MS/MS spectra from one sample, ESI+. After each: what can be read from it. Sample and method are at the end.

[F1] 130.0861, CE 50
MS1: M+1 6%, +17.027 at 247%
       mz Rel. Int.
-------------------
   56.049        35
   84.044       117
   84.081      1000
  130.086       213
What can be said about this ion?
Composition C6H12NO2+; not identified further. Likely class: Carboxylic acids and derivatives. May be an in-source fragment. Estimated probability 1.00. Retention 15.5 min.
Annotated peaks: m/z 84.044 C4H6NO+ (C2H6O lost); m/z 84.081 C5H10N+ (CH2O2 lost); m/z 130.086 precursor

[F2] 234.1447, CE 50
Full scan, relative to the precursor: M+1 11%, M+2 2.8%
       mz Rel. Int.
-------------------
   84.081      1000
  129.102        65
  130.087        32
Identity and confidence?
Composition C9H20N3O4+; not identified further. Likely class: Carboxylic acids and derivatives. Estimated probability 1.00. Retention 15.5 min.
Annotated peaks: m/z 84.081 C5H10N+ (C4H10N2O4 lost); m/z 129.102 C6H13N2O+ (C3H7NO3 lost)

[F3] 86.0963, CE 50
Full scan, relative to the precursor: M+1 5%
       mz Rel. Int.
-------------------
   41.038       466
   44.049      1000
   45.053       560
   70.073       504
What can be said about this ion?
Composition C5H12N+; not identified further. Estimated probability 1.00. Retention 15.5 min.
Annotated peaks: m/z 41.038 C3H5+ (C2H7N lost); m/z 44.049 C2H6N+ (C3H6 lost)

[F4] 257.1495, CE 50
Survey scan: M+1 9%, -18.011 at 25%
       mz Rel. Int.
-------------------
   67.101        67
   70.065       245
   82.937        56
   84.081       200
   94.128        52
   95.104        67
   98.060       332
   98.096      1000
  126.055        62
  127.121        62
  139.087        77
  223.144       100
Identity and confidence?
Likely formula C12H20N2O4 ([M+H]+, ion C12H21N2O4+). Likely class: Carboxylic acids and derivatives. Estimated probability 0.74. Retention 15.5 min.
Ranked candidates for C12H20N2O4 [M+H]+: CCC(C)C(NC(=O)CN1CCCC1=O)C(=O)O 10%; CC(C)CC(NC(=O)C1CCCN1C=O)C(=O)O (in silico) 6%; CCC(C)C(NC(=O)C1CCCN1C=O)C(=O)O (in silico) 5%; CC(C)CC(NC(=O)CN1CCCC1=O)C(=O)O 3%; none of these 76%
Annotated peaks: m/z 70.065 C4H8N+ (C8H13NO4 lost); m/z 84.081 C5H10N+ (C7H11NO4 lost); m/z 98.060 C5H8NO+ (C7H13NO3 lost); m/z 98.096 C6H12N+ (C6H9NO4 lost); m/z 126.055 C6H8NO2+ (C6H13NO2 lost); m/z 139.087 C7H11N2O+ (C5H10O3 lost)

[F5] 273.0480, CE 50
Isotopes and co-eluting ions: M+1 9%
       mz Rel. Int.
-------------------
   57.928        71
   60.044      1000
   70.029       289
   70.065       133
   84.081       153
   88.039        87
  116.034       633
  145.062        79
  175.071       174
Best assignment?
Likely formula C6H13N2O8P ([M+H]+, ion C6H14N2O8P+). Likely class: Carboxylic acids and derivatives. Estimated probability 0.99. Retention 15.5 min.
Ranked candidates for C6H13N2O8P [M+H]+: NC(CO)C(=O)NC(COP(=O)(O)O)C(=O)O (in silico) 13%; NC(COP(=O)(O)O)C(=O)NC(CO)C(=O)O (in silico) 7%; none of these 80%
Annotated peaks: m/z 60.044 C2H6NO+; m/z 70.029 C3H4NO+; m/z 70.065 C4H8N+; m/z 84.081 C5H10N+ (CH4NO8P lost); m/z 88.039 C3H6NO2+ (C3H8NO6P lost); m/z 116.034 C4H6NO3+ (C2H8NO5P lost); m/z 175.071 C6H11N2O4+ (H3PO4 lost)

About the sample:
Sample origin: Escherichia coli
Instrument: Thermo Orbitrap Exploris 240
Strain: clinical isolate
Time: 4 h
Material: culture supernatant
Dose: 4x MIC
Study: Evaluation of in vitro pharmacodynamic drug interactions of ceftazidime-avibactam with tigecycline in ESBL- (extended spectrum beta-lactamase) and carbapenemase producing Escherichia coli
